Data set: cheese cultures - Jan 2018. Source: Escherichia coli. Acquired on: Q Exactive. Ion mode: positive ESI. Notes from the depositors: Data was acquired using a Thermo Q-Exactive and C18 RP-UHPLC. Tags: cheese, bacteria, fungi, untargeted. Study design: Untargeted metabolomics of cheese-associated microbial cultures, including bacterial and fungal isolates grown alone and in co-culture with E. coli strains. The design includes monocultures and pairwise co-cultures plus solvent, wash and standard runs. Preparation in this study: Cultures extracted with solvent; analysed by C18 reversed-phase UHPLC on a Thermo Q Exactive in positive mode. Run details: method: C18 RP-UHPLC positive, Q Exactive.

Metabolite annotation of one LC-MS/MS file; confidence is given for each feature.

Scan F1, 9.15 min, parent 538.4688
57.0338 : 3.4
57.0703 : 100.0 [C4H9+]
59.0496 : 76.9 [C3H7O+]
69.0702 : 26.7 [C5H9+]
71.0858 : 83.8 [C5H11+]
83.0856 : 4.0
85.1013 : 71.5 [C6H13+]
87.0805 : 38.2 [C5H11O+]
97.1013 : 17.7 [C7H13+]
99.1169 : 12.6 [C7H15+]
101.0598 : 2.4
103.0754 : 49.0 [C5H11O2+]
105.0908 : 3.4
111.1167 : 12.6 [C8H15+]
113.1327 : 7.9 [C8H17+]
117.0910 : 20.4 [C6H13O2+]
127.1484 : 3.0
145.1227 : 2.6
169.1953 : 9.0 [C12H25+]
213.2207 : 8.3 [C14H29O+]
271.2626 : 49.9 [C17H35O2+]
271.2899 : 3.0
281.2958 : 4.4
282.2787 : 23.0 [C18H36NO+]
283.2818 : 3.2
299.3052 : 4.0
329.3053 : 12.8
447.3461 : 2.7
Annotation: The ion is C29H64NO7+. Class: Organooxygen compounds.

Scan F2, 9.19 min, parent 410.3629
60.0448 : 2.1
69.0702 : 2.0
72.0447 : 5.8 [C3H6NO+]
86.0965 : 15.1 [C5H12N+]
104.1072 : 5.3 [C5H14NO+]
128.1070 : 41.8 [C7H14NO+]
146.1176 : 100.0 [C7H16NO2+]
147.1214 : 5.0
Annotation: Ion C25H48NO3+, likely [M+H]+ of C25H47NO3; structure open. Class: Fatty Acyls.

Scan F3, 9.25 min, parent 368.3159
57.0703 : 7.3 [C4H9+]
58.0292 : 12.2 [C2H4NO+]
67.0546 : 7.7 [C5H7+]
69.0702 : 9.7 [C5H9+]
70.0655 : 41.7 [C4H8N+]
81.0701 : 10.0 [C6H9+]
83.0860 : 10.8 [C6H11+]
84.0446 : 11.4 [C4H6NO+]
95.0855 : 35.1 [C7H11+]
97.1012 : 5.8 [C7H13+]
107.0859 : 6.0 [C8H11+]
109.1011 : 10.3 [C8H13+]
168.1743 : 7.2 [C11H22N+]
180.1388 : 14.9 [C11H18NO+]
196.2059 : 100.0 [C13H26N+]
198.1491 : 87.5 [C11H20NO2+]
340.3201 : 6.7 [C21H42NO2+ (loss of CO)]
368.3145 : 45.2 [precursor]
Annotation: Best ion formula, uncertain: C22H42NO3+.

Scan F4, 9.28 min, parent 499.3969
55.0543 : 3.7 [C4H7+]
57.0704 : 7.9 [C4H9+]
71.0855 : 5.0 [C5H11+]
80.9479 : 7.0
89.0599 : 3.6
107.0491 : 16.6 [C7H7O+]
163.1122 : 6.1 [C11H15O+]
247.1692 : 5.1
403.8111 : 4.0
499.3967 : 100.0 [precursor]
Annotation: Ion C27H56NaO6+, likely [M+Na]+ of C27H56O6; structure open. Class: Organooxygen compounds. Another ion of the same compound would help confirm this.

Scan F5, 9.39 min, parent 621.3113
57.0704 : 59.0 [C4H9+]
83.0494 : 9.6 [C5H7O+]
143.0855 : 4.0 [C11H11+]
147.0200 : 2.5 [C5H8O3P+]
147.1169 : 21.3 [C11H15+]
159.0801 : 14.2 [C11H11O+]
175.0159 : 7.7 [C6H8O4P+]
193.0418 : 3.4
205.0416 : 2.4
213.1640 : 8.3 [C16H21+]
215.1431 : 24.1 [C15H19O+]
223.0521 : 100.0 [C11H12O3P+]
224.0557 : 6.5
241.0629 : 17.8 [C11H14O4P+]
241.1964 : 2.8
243.1738 : 7.7 [C17H23O+]
244.9978 : 2.7
271.2054 : 27.6 [C19H27O+]
279.1143 : 41.7 [C15H20O3P+]
297.1233 : 3.4
335.1780 : 15.5
397.0626 : 6.7
433.1538 : 2.8
453.1231 : 21.9 [C21H27O7P2+]
509.1851 : 42.1 [C25H35O7P2+]
510.1862 : 3.1
565.2456 : 6.8
621.3102 : 6.4 [precursor]
Annotation: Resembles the [M+H]+ spectrum of Bis (2,4-di-tert-butylphenyl) pentaerythritol diphosphite (CC(C)(C)c1ccc(OP2OCC3(CO2)COP(Oc2ccc(C(C)(C)C)cc2C(C)(C)C)OC3)c(C(C)(C)C)c1, m/z 605.3155); the precursor differs by +O. So [M+H]+ of C33H50O7P2. Most simply an extra oxygen (hydroxylated or oxidized form), position undetermined. The formula is firmer than the structure.

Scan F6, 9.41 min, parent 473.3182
57.0704 : 14.9 [C4H9+]
75.9966 : 2.5
170.8414 : 3.7
249.0670 : 36.0 [C13H14O3P+]
263.1142 : 2.9
305.1298 : 53.8 [C17H22O3P+]
361.1927 : 100.0 [C21H30O3P+]
362.1973 : 7.0
417.2552 : 35.7 [C25H38O3P+ (loss of C4H8)]
418.1740 : 3.9
Annotation: Ion C29H46O3P+, likely [M+H]+ of C29H45O3P; structure open. Class: Benzene and substituted derivatives.
Ranked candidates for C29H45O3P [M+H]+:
- CC(C)(C)c1ccc(OP(C)(=O)Oc2ccc(C(C)(C)C)cc2C(C)(C)C)c(C(C)(C)C)c1, p=25%
- bis(2,4-ditert-butylphenyl) methyl phosphite, COP(Oc1ccc(C(C)(C)C)cc1C(C)(C)C)Oc1ccc(C(C)(C)C)cc1C(C)(C)C, p=14%
- Cc1cc(C(C)(C)C)c(OP(O)Oc2ccc(C(C)(C)C)cc2C(C)(C)C)c(C(C)(C)C)c1, p=11%
- something else, p=50%

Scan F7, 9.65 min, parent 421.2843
57.0703 : 3.2
71.0857 : 2.7
236.0708 : 3.4
239.0818 : 3.1
251.0814 : 100.0 [C15H11N2O2+]
252.0851 : 9.5
292.1337 : 2.7
308.1518 : 18.4 [C19H20N2O2+•]
309.1595 : 20.3 [C19H21N2O2+]
321.1597 : 55.2 [C20H21N2O2+]
322.1632 : 31.5
350.1991 : 29.2 [C22H26N2O2+•]
351.2045 : 4.8
363.2067 : 3.4
421.2842 : 68.2 [precursor]
Annotation: Ion C27H37N2O2+, likely [M+H]+ of C27H36N2O2; structure open. Class: Anthracenes.
Ranked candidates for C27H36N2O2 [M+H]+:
- 1-(2-ethylhexylamino)-4-(pentylamino)anthracene-9,10-dione, CCCCCNc1ccc(NCC(CC)CCCC)c2c1C(=O)c1ccccc1C2=O, p=10%
- CCCCCCCCNc1ccc(NCCCCC)c2c1C(=O)c1ccccc1C2=O (in silico), p=9%
- CCCCC(CC)CNc1ccc(NCCC(C)C)c2c1C(=O)c1ccccc1C2=O, p=9%
- something else, p=72%

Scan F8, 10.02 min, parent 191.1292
104.1260 : 5.5
107.0603 : 9.2 [C6H7N2+ (loss of C4H8N2)]
108.0557 : 6.8 [C5H6N3+ (loss of C5H9N)]
109.0764 : 8.3 [C6H9N2+ (loss of C4H6N2)]
120.9491 : 8.0
121.9571 : 6.4
124.0874 : 6.4 [C6H10N3+ (loss of C4H5N)]
133.0764 : 6.7 [C8H9N2+ (loss of C2H6N2)]
148.0867 : 14.4 [C8H10N3+ (loss of C2H5N)]
149.0820 : 38.1 [C7H9N4+ (loss of C3H6)]
149.1075 : 7.1 [C9H13N2+ (loss of CH2N2)]
150.0664 : 14.7
150.0775 : 9.8
150.1024 : 40.3 [C8H12N3+ (loss of C2H3N)]
151.0867 : 8.3
174.1036 : 9.5 [C10H12N3+ (loss of NH3)]
191.1304 : 100.0 [precursor]
Annotation: The ion is C10H15N4+.

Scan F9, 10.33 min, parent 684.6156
57.0704 : 34.8 [C4H9+]
67.0546 : 6.1 [C5H7+]
69.0701 : 8.1 [C5H9+]
71.0494 : 42.6 [C4H7O+]
71.0859 : 37.2 [C5H11+]
81.0698 : 8.1 [C6H9+]
83.0856 : 14.8 [C6H11+]
85.1012 : 34.7 [C6H13+]
95.0856 : 14.2 [C7H11+]
97.1013 : 9.4 [C7H13+]
109.1013 : 27.1 [C8H13+]
123.1167 : 7.9 [C9H15+]
332.9333 : 7.6
383.3148 : 100.0 [C23H43O4+]
411.3446 : 79.0
559.4825 : 8.6
579.5369 : 32.9
Annotation: The ion is C41H82NO6+. Class: Glycerolipids.

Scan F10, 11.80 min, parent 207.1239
58.0656 : 22.4 [C3H8N+]
59.0608 : 10.9 [C2H7N2+]
83.0605 : 15.1 [C4H7N2+]
107.0603 : 19.3 [C6H7N2+]
115.9641 : 31.6
123.0442 : 10.2
124.0869 : 33.8 [C6H10N3+ (loss of C4H5NO)]
125.0709 : 10.8 [C6H9N2O+ (loss of C4H6N2)]
125.0821 : 12.8 [C5H9N4+ (loss of C5H6O)]
133.9746 : 10.3
147.0916 : 7.7 [C9H11N2+ (loss of CH4N2O)]
148.0867 : 70.7 [C8H10N3+ (loss of C2H5NO)]
148.1117 : 8.1
149.0596 : 7.4
149.0709 : 22.9 [C8H9N2O+ (loss of C2H6N2)]
149.0824 : 19.4 [C7H9N4+ (loss of C3H6O)]
149.1073 : 14.0 [C9H13N2+ (loss of CH2N2O)]
162.1025 : 7.4 [C9H12N3+ (loss of CH3NO)]
164.1179 : 7.7 [C9H14N3+ (loss of HNCO)]
165.1135 : 78.8 [C8H13N4+ (loss of C2H2O)]
166.0971 : 41.6 [C8H12N3O+ (loss of C2H3N)]
167.0804 : 13.9
167.0932 : 12.5 [C7H11N4O+ (loss of C3H4)]
172.0871 : 7.1 [C10H10N3+ (loss of H2O + NH3)]
189.1142 : 23.5 [C10H13N4+ (loss of H2O)]
190.0971 : 54.9 [C10H12N3O+ (loss of NH3)]
191.0928 : 12.2 [C9H11N4O+ (loss of CH4)]
207.1239 : 100.0 [precursor]
Annotation: The ion is C10H15N4O+.
